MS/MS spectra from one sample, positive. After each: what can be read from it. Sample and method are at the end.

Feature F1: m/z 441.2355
strong: m/z 169.134 [C9H17N2O+]; 197.129 [C10H17N2O2+]; 227.103 [C10H15N2O4+]
medium: m/z 129.102; 116.071 [C5H10NO2+]; 326.172 [C15H24N3O5+]; 120.081; 84.081 [C5H10N+]; 170.136; 240.136 [C11H18N3O3+]
weak: m/z 197.162; 70.068; 117.076; 213.125; 198.131; 228.106; 405.217 [C20H29N4O5+]; 327.176; 181.097 [C9H13N2O2+]; 195.110 [C5H15N4O4+]; 229.119 [C10H17N2O4+]; 201.121
Identity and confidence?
Likely formula C20H32N4O7 ([M+H]+, ion C20H33N4O7+). Likely class: Polypeptides. Elutes at 73 s.
Ranked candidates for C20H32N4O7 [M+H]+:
  CC(C)C(NC(=O)C1CCCN1)C(=O)NC(CCC(=O)O)C(=O)N1CCCC1C(=O)O (in silico) 0.22
  something else 0.78

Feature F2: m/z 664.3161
strong: m/z 231.098; 216.098; 203.103; 664.316 [precursor]
medium: m/z 318.130; 303.131; 428.178; 533.221; 446.189; 434.225; 329.182; 300.119; 335.157; 219.134; 199.072; 417.199; 317.146; 347.193; 105.066 [C3H9N2O2+]; 132.102 [C6H14NO2+]; 188.104 [C7H14N3O3+]; 232.101
Which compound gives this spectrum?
Likely formula C26H45N7O13 ([M+H]+, ion C26H46N7O13+). Likely class: Carboxylic acids and derivatives. Elutes at 74 s.
Ranked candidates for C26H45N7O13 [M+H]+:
  CC(C)CC(NC(=O)C(CO)NC(=O)C(CCC(N)=O)NC(=O)C(CO)NC(=O)C(CCC(=O)O)NC(=O)C(N)C(C)O)C(=O)O (in silico) 0.13
  something else 0.87

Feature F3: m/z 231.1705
strong: m/z 72.082 [C4H10N+]; 116.070 [C5H10NO2+]
medium: m/z 86.097 [C5H12N+]; 132.102 [C6H14NO2+]; 70.065 [C4H8N+]
weak: m/z 73.084
Best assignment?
Likely formula C11H22N2O3 ([M+H]+, ion C11H23N2O3+). Likely class: Carboxylic acids and derivatives. Elutes at 76 s.

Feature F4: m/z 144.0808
strong: m/z 144.080 [precursor]; 115.054 [C9H7+]; 117.059
medium: m/z 91.054 [C7H7+]; 142.067; 116.062; 128.050 [C9H6N+]; 127.057
weak: m/z 103.057; 129.059; 89.039 [C7H5+]; 118.059; 118.074; 126.047; 90.047
Best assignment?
Composition C10H10N+; not identified further. Likely class: Indoles and derivatives. Elutes at 79 s.

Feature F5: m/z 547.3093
strong: m/z 173.129 [C8H17N2O2+]; 329.183; 200.139 [C9H18N3O2+]; 201.124 [C9H17N2O3+]; 101.071 [C4H9N2O+]
medium: m/z 228.135 [C10H18N3O3+]; 183.114 [C9H15N2O2+]; 330.182; 120.065; 182.128 [C9H16N3O+]; 347.194 [C14H27N4O6+]; 174.132; 428.250 [C19H34N5O6+]; 210.123 [C10H16N3O2+]; 312.155
weak: m/z 84.045 [C4H6NO+]; 211.110; 218.150 [C9H20N3O3+]; 311.171; 128.107 [C7H14NO+]; 202.128
Identity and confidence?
Likely formula C23H42N6O9 ([M+H]+, ion C23H43N6O9+). Likely class: Carboxylic acids and derivatives. Elutes at 81 s.
Ranked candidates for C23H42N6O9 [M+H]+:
  CC(C)C(NC(=O)C(CCC(N)=O)NC(=O)C(NC(=O)C(N)C(C)O)C(C)C)C(=O)NC(C(=O)O)C(C)O (in silico) 0.18
  something else 0.82

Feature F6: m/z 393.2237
strong: m/z 230.139 [C11H20NO4+]; 216.123 [C10H18NO4+]; 309.181 [C16H25N2O4+]
medium: m/z 150.091 [C9H12NO+]; 198.112 [C10H16NO3+]; 307.166 [C16H23N2O4+]; 212.128 [C11H18NO3+]; 355.187; 182.118 [C10H16NO2+]; 357.204 [C17H29N2O6+]; 164.108 [C10H14NO+]; 231.142; 339.190 [C17H27N2O5+]; 180.103 [C10H14NO2+]; 194.116 [C11H16NO2+]; 258.133 [C12H20NO5+]; 210.113 [C11H16NO3+]; 310.186; 248.149 [C11H22NO5+]
weak: m/z 229.156 [C11H21N2O3+]; 154.087 [C8H12NO2+]; 231.171 [C11H23N2O3+]
Best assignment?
Likely formula C17H32N2O8 ([M+H]+, ion C17H33N2O8+). Likely class: Carboxylic acids and derivatives. Elutes at 84 s.

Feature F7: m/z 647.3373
strong: m/z 200.104 [C8H14N3O3+]; 230.114; 301.151
medium: m/z 448.240; 329.184; 183.076; 317.147; 283.141; 347.193; 411.199; 449.210; 430.230; 516.244; 647.339 [precursor]; 119.082 [C4H11N2O2+]; 429.211; 300.164; 231.116; 629.325 [C26H45N8O10+]; 195.077 [C9H11N2O3+]; 132.101; 202.120 [C8H16N3O3+]
Annotation?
Likely formula C26H46N8O11 ([M+H]+, ion C26H47N8O11+). Likely class: Carboxylic acids and derivatives. Elutes at 85 s.
Ranked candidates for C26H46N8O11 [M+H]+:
  CC(C)CC(NC(=O)C(CO)NC(=O)C(CCC(N)=O)NC(=O)C(NC(=O)C(CCC(N)=O)NC(=O)C(C)N)C(C)O)C(=O)O (in silico) 0.19
  something else 0.81

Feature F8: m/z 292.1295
strong: m/z 188.071 [C11H10NO2+]; 146.060 [C9H8NO+]
medium: m/z 120.081; 136.077 [C8H10NO+]; 159.091 [C10H11N2+]; 130.064 [C9H8N+]; 132.080 [C9H10N+]; 144.081 [C10H10N+]; 189.073; 170.060 [C11H8NO+]
weak: m/z 205.099 [C11H13N2O2+]; 147.063; 84.046 [C4H6NO+]; 84.081 [C5H10N+]; 115.051 [C4H7N2O2+]; 118.065 [C8H8N+]; 145.084
Which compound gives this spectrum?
Composition C14H18N3O4+; not identified further. Likely class: Carboxylic acids and derivatives. Elutes at 94 s.
Ranked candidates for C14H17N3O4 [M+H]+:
  NC(CO)C(=O)NC(Cc1c[nH]c2ccccc12)C(=O)O 0.30
  Trp-Ser, NC(Cc1c[nH]c2ccccc12)C(=O)NC(CO)C(=O)O 0.03
  something else 0.67

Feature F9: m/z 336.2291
strong: m/z 206.118 [C12H16NO2+]
medium: m/z 107.050 [C7H7O+]; 336.229 [precursor]; 207.120
weak: m/z 149.059 [C9H9O2+]
Best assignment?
Likely formula C18H29N3O3 ([M+H]+, ion C18H30N3O3+). Likely class: Phenols. Elutes at 95 s.
Ranked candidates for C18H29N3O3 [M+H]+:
  CC(=O)NCCCCNCCCNC(=O)CCc1ccc(O)cc1 (in silico) 0.22
  something else 0.78

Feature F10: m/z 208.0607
strong: m/z 162.055 [C9H8NO2+]
medium: m/z 144.045 [C9H6NO+]; 134.060 [C8H8NO+]; 116.050 [C8H6N+]; 148.039 [C8H6NO2+]
weak: m/z 163.060
Identity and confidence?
Likely formula C10H9NO4 ([M+H]+, ion C10H10NO4+). Likely class: Indoles and derivatives. Elutes at 105 s.
Ranked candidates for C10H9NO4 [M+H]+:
  2-(7-hydroxy-2-oxo-1,3-dihydroindol-3-yl)acetic acid, O=C(O)CC1C(=O)Nc2c(O)cccc21 0.14
  2-(6-hydroxy-2-oxo-1,3-dihydroindol-3-yl)acetic acid, O=C(O)CC1C(=O)Nc2cc(O)ccc21 0.05
  2-(5-hydroxy-2-oxo-1,3-dihydroindol-3-yl)acetic acid, O=C(O)CC1C(=O)Nc2ccc(O)cc21 (in silico) 0.03
  something else 0.78

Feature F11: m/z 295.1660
strong: m/z 136.076 [C8H10NO+]
medium: m/z 119.049 [C8H7O+]; 91.055 [C7H7+]
weak: m/z 137.079
Which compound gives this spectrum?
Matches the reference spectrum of H-Tyr-Leu-OH. Formula C15H22N2O4, ion [M+H]+, structure CC(C)CC(NC(=O)C(N)Cc1ccc(O)cc1)C(=O)O. The isomer H-Tyr-Ile-OH (CCC(C)C(NC(=O)C(N)Cc1ccc(O)cc1)C(=O)O) fits about as well. Class: Organic acids and derivatives > Carboxylic acids and derivatives. Elutes at 131 s.

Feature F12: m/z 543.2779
strong: m/z 373.172; 226.118 [C10H16N3O3+]
medium: m/z 258.109 [C10H16N3O5+]; 259.093; 276.120 [C10H18N3O6+]; 356.146; 374.175; 198.124 [C9H16N3O2+]; 115.087 [C5H11N2O+]; 143.118 [C7H15N2O+]; 241.082
weak: m/z 227.121; 187.072; 70.066 [C4H8N+]; 86.097 [C5H12N+]; 357.148; 300.156 [C13H22N3O5+]; 277.122; 148.059
Best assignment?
Likely formula C23H38N6O9 ([M+H]+, ion C23H39N6O9+). Elutes at 137 s.
Ranked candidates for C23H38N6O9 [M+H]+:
  CCC(C)C(NC(=O)CN)C(=O)N1CCCC1C(=O)NC(CCC(N)=O)C(=O)NC(CCC(=O)O)C(=O)O (in silico) 0.12
  CC(C)CC(NC(=O)CN)C(=O)N1CCCC1C(=O)NC(CCC(N)=O)C(=O)NC(CCC(=O)O)C(=O)O (in silico) 0.09
  something else 0.79

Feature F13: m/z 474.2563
strong: m/z 243.134 [C11H19N2O4+]; 214.119 [C9H16N3O3+]; 216.098 [C8H14N3O4+]; 244.093 [C9H14N3O5+]; 169.097 [C8H13N2O2+]; 197.092 [C9H13N2O3+]; 197.128 [C10H17N2O2+]; 132.102 [C6H14NO2+]; 186.124 [C8H16N3O2+]
medium: m/z 199.071 [C8H11N2O4+]; 72.082 [C4H10N+]; 226.082 [C9H12N3O4+]; 343.162; 298.140 [C13H20N3O5+]; 102.055 [C4H8NO2+]; 277.118; 326.135; 185.055 [C7H9N2O4+]; 341.135 [C15H21N2O7+]; 375.188 [C15H27N4O7+]; 127.086 [C6H11N2O+]; 281.113 [C13H17N2O5+]
Identity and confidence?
Likely formula C20H35N5O8 ([M+H]+, ion C20H36N5O8+). Elutes at 138 s.
Ranked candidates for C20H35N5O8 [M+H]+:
  CC(C)CC(NC(=O)C(CCC(=O)O)NC(=O)C(CC(N)=O)NC(=O)C(N)C(C)C)C(=O)O (in silico) 0.11
  CCC(C)C(NC(=O)C(CCC(=O)O)NC(=O)C(CC(N)=O)NC(=O)C(N)C(C)C)C(=O)O (in silico) 0.04
  something else 0.85

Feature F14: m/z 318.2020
strong: m/z 159.112 [C7H15N2O2+]
medium: m/z 114.091 [C6H12NO+]; 72.082 [C4H10N+]
weak: m/z 160.115; 102.092 [C5H12NO+]
What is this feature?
Likely formula C14H27N3O5 ([M+H]+, ion C14H28N3O5+). Likely class: Carboxylic acids and derivatives. Elutes at 146 s.
Ranked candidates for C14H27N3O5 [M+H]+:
  Ser-Val-Leu, CC(C)CC(NC(=O)C(NC(=O)C(N)CO)C(C)C)C(=O)O 0.14
  Ser-Val-Ile, CCC(C)C(NC(=O)C(NC(=O)C(N)CO)C(C)C)C(=O)O 0.07
  something else 0.79

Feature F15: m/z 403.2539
strong: m/z 143.117 [C7H15N2O+]; 233.148 [C10H21N2O4+]; 171.112 [C8H15N2O2+]; 286.176 [C13H24N3O4+]; 132.101 [C6H14NO2+]; 243.133; 136.075 [C8H10NO+]; 173.091 [C7H13N2O3+]; 110.070 [C5H8N3+]; 145.096 [C6H13N2O2+]
medium: m/z 187.144 [C9H19N2O2+]; 197.128 [C10H17N2O2+]; 230.138 [C11H20NO4+]; 215.138 [C10H19N2O3+]; 129.101; 263.139; 244.130 [C10H18N3O4+]; 72.081 [C4H10N+]; 86.096 [C5H12N+]; 74.060 [C3H8NO+]; 195.148 [C11H19N2O+]; 228.123 [C11H18NO4+]
Identity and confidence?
Likely formula C18H34N4O6 ([M+H]+, ion C18H35N4O6+). Elutes at 154 s.

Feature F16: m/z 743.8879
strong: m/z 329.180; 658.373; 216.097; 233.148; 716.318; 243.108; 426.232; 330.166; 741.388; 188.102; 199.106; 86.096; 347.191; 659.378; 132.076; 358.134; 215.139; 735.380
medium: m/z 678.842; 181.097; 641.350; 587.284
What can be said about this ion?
Unknown. Elutes at 209 s.

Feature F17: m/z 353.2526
strong: m/z 143.087 [C11H11+]; 235.151 [C18H19+]; 145.103 [C11H13+]; 157.103 [C12H13+]; 245.157 [C16H21O2+]; 297.188 [C20H25O2+]; 225.167 [C17H21+]; 209.136; 185.135 [C14H17+]; 253.163; 183.119; 227.147; 271.173 [C18H23O2+]; 169.104; 353.252 [precursor]; 317.231; 335.240 [C24H31O+]; 171.119; 285.187 [C19H25O2+]; 196.127; 199.152
medium: m/z 170.110
Annotation?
Composition C24H33O2+; not identified further. Likely class: Steroids and steroid derivatives. Elutes at 294 s.

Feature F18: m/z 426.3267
strong: m/z 355.267 [C24H35O2+]; 373.278 [C24H37O3+]
medium: m/z 356.271; 247.172; 147.119 [C11H15+]; 374.282; 161.133 [C12H17+]; 213.166 [C16H21+]; 159.119 [C12H15+]; 207.139 [C13H19O2+]; 261.188; 337.257 [C24H33O+]; 145.103 [C11H13+]; 133.103 [C10H13+]
weak: m/z 245.155; 119.086 [C9H11+]; 411.227; 231.177; 211.150 [C16H19+]; 107.087 [C8H11+]; 199.149 [C15H19+]; 259.172
Identity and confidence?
cholic acid, CC(CCC(=O)O)C1CCC2C3C(O)CC4CC(O)CCC4(C)C3CC(O)C12C or a close isomer (C24H40O5, [M+NH4]+). Likely class: Steroids and steroid derivatives. Elutes at 312 s.
Ranked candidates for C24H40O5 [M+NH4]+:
  cholic acid, CC(CCC(=O)O)C1CCC2C3C(O)CC4CC(O)CCC4(C)C3CC(O)C12C 0.44
  Muricholic acid, CC(CCC(=O)O)C1CCC2C3C(O)C(O)C4CC(O)CCC4(C)C3CCC12C 0.10
  CC(CCC(=O)O)C1C(O)CC2C3C(O)CC4CCCCC4(C)C3CC(O)C21C 0.07
  CC(CCC(=O)O)C1CC(O)C2C3CCC4CC(O)CCC4(C)C3C(O)CC12C 0.05
  1,3,12-Trihydroxycholan-24-oic acid, CC(CCC(=O)O)C1CCC2C3CCC4CC(O)CC(O)C4(C)C3CC(O)C12C 0.04
  something else 0.30

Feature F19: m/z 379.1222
strong: m/z 165.020 [C8H5O4+]
medium: m/z 181.052; 107.051 [C7H7O+]; 285.080; 183.032; 273.081; 139.040 [C7H7O3+]; 163.041 [C9H7O3+]
weak: m/z 287.092 [C16H15O5+]; 166.023; 153.017 [C7H5O4+]; 193.051 [C10H9O4+]
What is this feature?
Likely formula C22H18O6 ([M+H]+, ion C22H19O6+). Likely class: Diarylheptanoids. Elutes at 325 s.
Ranked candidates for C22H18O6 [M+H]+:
  Phelligrin A, O=C1CC(c2ccc(O)cc2)Oc2cc(O)c(Cc3ccccc3O)c(O)c21 0.11
  something else 0.89

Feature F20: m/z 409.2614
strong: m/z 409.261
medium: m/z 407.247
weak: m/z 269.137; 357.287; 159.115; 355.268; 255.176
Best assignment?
No annotation. Elutes at 338 s.

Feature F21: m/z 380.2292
strong: m/z 151.078 [C6H15O2S+]
medium: m/z 191.110 [C9H19O2S+]; 152.080; 230.158 [C12H24NOS+]
weak: m/z 123.081 [C8H11O+]; 75.027 [C3H7S+]; 205.125; 192.112; 111.115 [C8H15+]; 182.155 [C11H20NO+]; 177.089 [C11H13O2+]; 173.103
Which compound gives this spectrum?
Likely formula C21H33NO3S ([M+H]+, ion C21H34NO3S+). Likely class: Benzopyrans. Elutes at 340 s.
Ranked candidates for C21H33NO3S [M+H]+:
  CSCCNC(=O)C(C)CCCC1(C)CCc2cc(O)c(C)c(C)c2O1 (in silico) 0.20
  something else 0.80

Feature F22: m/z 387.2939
strong: m/z 369.284 [C25H37O2+]
medium: m/z 199.149 [C15H19+]; 159.119 [C12H15+]; 213.164 [C16H21+]; 227.146; 227.180 [C17H23+]; 370.286; 133.103 [C10H13+]; 254.207; 171.119; 145.103 [C11H13+]; 211.150 [C16H19+]; 185.135 [C14H17+]; 157.101 [C12H13+]; 119.087 [C9H11+]; 209.135; 337.256 [C24H33O+]; 319.245 [C24H31+]; 239.180 [C18H23+]; 107.087 [C8H11+]; 131.084 [C10H11+]; 241.197 [C18H25+]
What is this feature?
C25H42O5, seen as [M+H-2H2O]+; assigned to Cholic Acid, Methyl Ester, COC(=O)CCC(C)C1CCC2C3C(O)CC4CC(O)CCC4(C)C3CC(O)C12C. Likely class: Steroids and steroid derivatives. Elutes at 357 s.
Ranked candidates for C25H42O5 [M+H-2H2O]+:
  Cholic Acid, Methyl Ester, COC(=O)CCC(C)C1CCC2C3C(O)CC4CC(O)CCC4(C)C3CC(O)C12C 0.91
  something else 0.09

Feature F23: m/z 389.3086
strong: m/z 371.298 [C25H39O2+]; 147.117 [C11H15+]; 135.118 [C10H15+]; 149.134 [C11H17+]; 215.181 [C16H23+]; 161.134 [C12H17+]
medium: m/z 133.102 [C10H13+]; 372.301; 119.086 [C9H11+]; 261.187 [C17H25O2+]; 109.102 [C8H13+]; 175.150 [C13H19+]; 201.166 [C15H21+]; 107.086 [C8H11+]; 121.101 [C9H13+]; 159.118 [C12H15+]; 163.151; 187.149 [C14H19+]; 189.166 [C14H21+]; 145.102 [C11H13+]; 229.197 [C17H25+]; 321.261 [C24H33+]
Annotation?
Composition C25H41O3+; not identified further. Likely class: Steroids and steroid derivatives. Elutes at 418 s.
Ranked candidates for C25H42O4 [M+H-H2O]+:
  Methyl Deoxycholate, COC(=O)CCC(C)C1CCC2C3CCC4CC(O)CCC4(C)C3CC(O)C12C 0.23
  COC1CCC2(C)C(CCC3C2CC(O)C2(C)C(C(C)CCC(=O)O)CCC32)C1 0.03
  something else 0.74

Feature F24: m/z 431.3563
strong: m/z 151.077 [C9H11O2+]
medium: m/z 311.297 [C20H39O2+]; 152.081
weak: m/z 312.300
Annotation?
Composition C28H47O3+; not identified further. Elutes at 467 s.
Ranked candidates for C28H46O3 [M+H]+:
  Cc1c(O)cc2c(c1C)OC(C)(CCCC(C)CCCC(C)CCCC(C)C)CC2=O 0.07
  CC(=CCC1=C(O)C(C)=C(C)C(=O)C1=O)CCCC(C)CCCC(C)CCCC(C)C 0.05
  Cc1c(O)cc2c(c1C)OC(C)(CCCC(C)CCCC(C)CCC1OC1(C)C)CC2 (in silico) 0.03
  Cc1c(O)cc2c(c1C)OC(C)(CCCC(C)CCCC(C)CCCC(C)C=O)CC2 (in silico) 0.03
  something else 0.82

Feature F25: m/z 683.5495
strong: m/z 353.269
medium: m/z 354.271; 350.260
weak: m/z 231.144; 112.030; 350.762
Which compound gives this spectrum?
Composition C38H76NaO8+; not identified further. Elutes at 472 s.

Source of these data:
Organism or sample type: Mus musculus
MS platform: impact
Study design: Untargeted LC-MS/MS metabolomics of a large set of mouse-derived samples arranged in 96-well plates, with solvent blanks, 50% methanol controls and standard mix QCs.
Run details: method: C18 RP-UHPLC, Bruker Maxis Impact, positive mode LC-MS/MS
